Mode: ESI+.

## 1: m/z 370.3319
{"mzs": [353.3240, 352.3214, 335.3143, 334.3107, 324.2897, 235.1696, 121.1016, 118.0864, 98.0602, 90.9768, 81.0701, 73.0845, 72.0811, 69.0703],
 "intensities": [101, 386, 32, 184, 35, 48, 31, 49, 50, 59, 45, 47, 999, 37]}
Ion C22H44NO3+, likely [M+H]+ of C22H43NO3; structure open. Elutes at 324 s.
Peak assignments: 72.0811 C4H10N+; 81.0701 C6H9+; 98.0602 C5H8NO+; 118.0864 C5H12NO2+; 334.3107 C22H40NO+ (2 H2O lost); 352.3214 C22H42NO2+ (H2O lost)

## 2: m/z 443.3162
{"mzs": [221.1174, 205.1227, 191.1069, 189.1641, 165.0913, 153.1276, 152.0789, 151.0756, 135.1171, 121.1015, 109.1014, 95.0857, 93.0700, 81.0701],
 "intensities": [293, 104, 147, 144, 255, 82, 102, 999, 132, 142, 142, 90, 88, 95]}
Ion formula C28H43O4+; adduct and structure open. Class: Prenol lipids. Elutes at 305 s.
Peak assignments: 81.0701 C6H9+; 93.0700 C7H9+; 95.0857 C7H11+; 109.1014 C8H13+; 121.1015 C9H13+; 135.1171 C10H15+; 151.0756 C9H11O2+; 153.1276 C10H17O+; 165.0913 C10H13O2+; 189.1641 C14H21+; 191.1069 C12H15O2+; 205.1227 C13H17O2+; 221.1174 C13H17O3+

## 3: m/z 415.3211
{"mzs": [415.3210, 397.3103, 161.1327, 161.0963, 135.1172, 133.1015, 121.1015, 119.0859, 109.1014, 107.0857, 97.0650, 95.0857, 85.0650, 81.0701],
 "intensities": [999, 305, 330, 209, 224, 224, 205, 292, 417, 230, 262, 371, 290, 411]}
Ion formula C27H43O3+; adduct and structure open. Class: Steroids and steroid derivatives. Elutes at 318 s.
Peak assignments: 81.0701 C6H9+; 85.0650 C5H9O+; 95.0857 C7H11+; 97.0650 C6H9O+; 107.0857 C8H11+; 109.1014 C8H13+; 119.0859 C9H11+; 121.1015 C9H13+; 133.1015 C10H13+; 135.1172 C10H15+; 161.0963 C11H13O+; 161.1327 C12H17+; 397.3103 C27H41O2+ (H2O lost); 415.3210 C27H43O3+ precursor

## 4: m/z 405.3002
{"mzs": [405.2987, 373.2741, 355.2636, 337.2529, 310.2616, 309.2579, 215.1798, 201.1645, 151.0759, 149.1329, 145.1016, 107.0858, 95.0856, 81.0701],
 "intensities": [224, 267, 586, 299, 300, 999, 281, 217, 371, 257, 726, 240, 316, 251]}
[M+H]+ of C25H40O4. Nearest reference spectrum methyl (3alpha)-3-hydroxy-12-oxocholan-24-oate, COC(=O)CCC(C)C1CCC2C3CCC4CC(O)CCC4(C)C3CC(=O)C12C; the fit is partial, so an isomer is as likely. Compound class: Steroids and steroid derivatives. Elutes at 329 s.
Peak assignments: 81.0701 C6H9+; 95.0856 C7H11+; 107.0858 C8H11+; 145.1016 C11H13+; 149.1329 C11H17+; 201.1645 C15H21+; 215.1798 C16H23+; 309.2579 C23H33+ (C2H8O4 lost); 337.2529 C24H33O+ (CH8O3 lost); 355.2636 C24H35O2+ (CH6O2 lost); 373.2741 C24H37O3+ (CH4O lost); 405.2987 C25H41O4+ precursor

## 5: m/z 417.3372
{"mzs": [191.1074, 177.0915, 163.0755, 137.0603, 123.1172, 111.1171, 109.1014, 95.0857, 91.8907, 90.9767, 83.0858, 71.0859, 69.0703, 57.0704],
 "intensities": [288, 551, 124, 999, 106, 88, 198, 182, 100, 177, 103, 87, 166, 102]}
Ion formula C27H45O3+; adduct and structure open. Class: Prenol lipids. Elutes at 333 s.
Peak assignments: 57.0704 C4H9+; 69.0703 C5H9+; 71.0859 C5H11+; 83.0858 C6H11+; 95.0857 C7H11+; 109.1014 C8H13+; 111.1171 C8H15+; 123.1172 C9H15+; 137.0603 C8H9O2+; 163.0755 C10H11O2+; 177.0915 C11H13O2+; 191.1074 C12H15O2+

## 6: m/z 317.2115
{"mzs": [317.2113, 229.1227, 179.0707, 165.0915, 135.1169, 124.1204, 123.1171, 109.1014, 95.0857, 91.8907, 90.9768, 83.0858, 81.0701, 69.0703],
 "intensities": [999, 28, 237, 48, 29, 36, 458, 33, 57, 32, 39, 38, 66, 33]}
Ion formula C20H29O3+; adduct and structure open. Elutes at 322 s.
Peak assignments: 69.0703 C5H9+; 81.0701 C6H9+; 83.0858 C6H11+; 95.0857 C7H11+; 109.1014 C8H13+; 123.1171 C9H15+; 135.1169 C10H15+; 165.0915 C10H13O2+; 179.0707 C10H11O3+; 229.1227 C15H17O2+ (C5H12O lost); 317.2113 C20H29O3+ precursor

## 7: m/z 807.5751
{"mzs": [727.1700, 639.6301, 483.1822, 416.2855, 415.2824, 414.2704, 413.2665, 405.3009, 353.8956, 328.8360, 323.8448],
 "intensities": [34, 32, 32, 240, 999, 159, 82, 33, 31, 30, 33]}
Ion formula C48H80NaO8+; adduct and structure open. Class: Steroids and steroid derivatives. Elutes at 299 s.
Peak assignments: 413.2665 C24H38NaO4+; 415.2824 C24H40NaO4+

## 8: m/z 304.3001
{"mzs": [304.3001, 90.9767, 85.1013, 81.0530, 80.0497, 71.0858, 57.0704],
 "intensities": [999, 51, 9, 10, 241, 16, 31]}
[M]+ of C21H38N: Cetylpyridinium, CCCCCCCCCCCCCCCC[n+]1ccccc1, or an isomer much like it. Class: Pyridines and derivatives. Elutes at 335 s.
Chance of each structure for C21H38N [M]+: Cetylpyridinium, CCCCCCCCCCCCCCCC[n+]1ccccc1 94%; something else 6%
Peak assignments: 57.0704 C4H9+; 71.0858 C5H11+; 80.0497 C5H6N+; 304.3001 C21H38N+ precursor

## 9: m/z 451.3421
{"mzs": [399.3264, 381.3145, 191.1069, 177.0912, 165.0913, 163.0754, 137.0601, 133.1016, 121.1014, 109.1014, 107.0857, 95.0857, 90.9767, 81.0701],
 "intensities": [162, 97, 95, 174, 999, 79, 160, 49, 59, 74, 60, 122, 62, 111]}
Tentative composition C27H47O5+. Elutes at 311 s.
Peak assignments: 81.0701 C6H9+; 95.0857 C7H11+; 107.0857 C8H11+; 109.1014 C8H13+; 121.1014 C9H13+; 133.1016 C10H13+; 137.0601 C8H9O2+; 163.0754 C10H11O2+; 165.0913 C10H13O2+; 177.0912 C11H13O2+; 191.1069 C12H15O2+

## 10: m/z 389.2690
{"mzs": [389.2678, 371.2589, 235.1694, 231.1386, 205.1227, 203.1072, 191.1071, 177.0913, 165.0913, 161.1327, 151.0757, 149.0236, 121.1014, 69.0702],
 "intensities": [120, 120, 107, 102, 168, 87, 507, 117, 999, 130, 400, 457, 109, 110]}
Ion formula C24H37O4+; adduct and structure open. Elutes at 329 s.
Peak assignments: 69.0702 C5H9+; 121.1014 C9H13+; 149.0236 C8H5O3+; 151.0757 C9H11O2+; 161.1327 C12H17+; 165.0913 C10H13O2+; 177.0913 C11H13O2+; 191.1071 C12H15O2+; 203.1072 C13H15O2+; 205.1227 C13H17O2+; 231.1386 C15H19O2+; 235.1694 C15H23O2+; 371.2589 C24H35O3+ (H2O lost); 389.2678 C24H37O4+ precursor

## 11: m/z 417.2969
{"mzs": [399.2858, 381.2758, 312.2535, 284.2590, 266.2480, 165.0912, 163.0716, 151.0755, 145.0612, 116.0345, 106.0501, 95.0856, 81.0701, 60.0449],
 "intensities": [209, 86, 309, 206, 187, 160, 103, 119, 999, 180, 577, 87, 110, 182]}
Ion formula C21H41N2O6+; adduct and structure open. Class: Carboxylic acids and derivatives. Elutes at 306 s.
Peak assignments: 60.0449 C2H6NO+; 81.0701 C6H9+; 95.0856 C7H11+; 106.0501 C3H8NO3+; 116.0345 C4H6NO3+; 145.0612 C5H9N2O3+; 151.0755 C9H11O2+; 163.0716 C5H11N2O4+; 165.0912 C10H13O2+; 266.2480 C17H32NO+; 284.2590 C17H34NO2+; 312.2535 C18H34NO3+; 381.2758 C21H37N2O4+ (2 H2O lost); 399.2858 C21H39N2O5+ (H2O lost)

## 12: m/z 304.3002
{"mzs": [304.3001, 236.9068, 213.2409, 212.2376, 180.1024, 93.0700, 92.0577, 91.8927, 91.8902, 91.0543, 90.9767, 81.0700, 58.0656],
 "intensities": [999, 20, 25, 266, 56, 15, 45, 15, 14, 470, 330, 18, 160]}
[M]+ of C21H38N: Benzododecinium, CCCCCCCCCCCC[N+](C)(C)Cc1ccccc1, or an isomer much like it. Class: Benzene and substituted derivatives. Elutes at 304 s.
Chance of each structure for C21H38N [M]+: Benzododecinium, CCCCCCCCCCCC[N+](C)(C)Cc1ccccc1 90%; something else 10%
Peak assignments: 58.0656 C3H8N+; 91.0543 C7H7+; 212.2376 C14H30N+ (C7H8 lost); 304.3001 C21H38N+ precursor

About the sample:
Source: Homo sapiens
Instrument: Q Exactive
Preparation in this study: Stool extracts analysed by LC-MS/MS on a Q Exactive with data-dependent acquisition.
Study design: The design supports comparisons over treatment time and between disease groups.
Sample: clinical group: inflammatory bowel disease; time: week 4; material: feces
Dataset: Untargeted Metabolomics Samples UCSD
Tags: untargeted metabolomics, LCMS
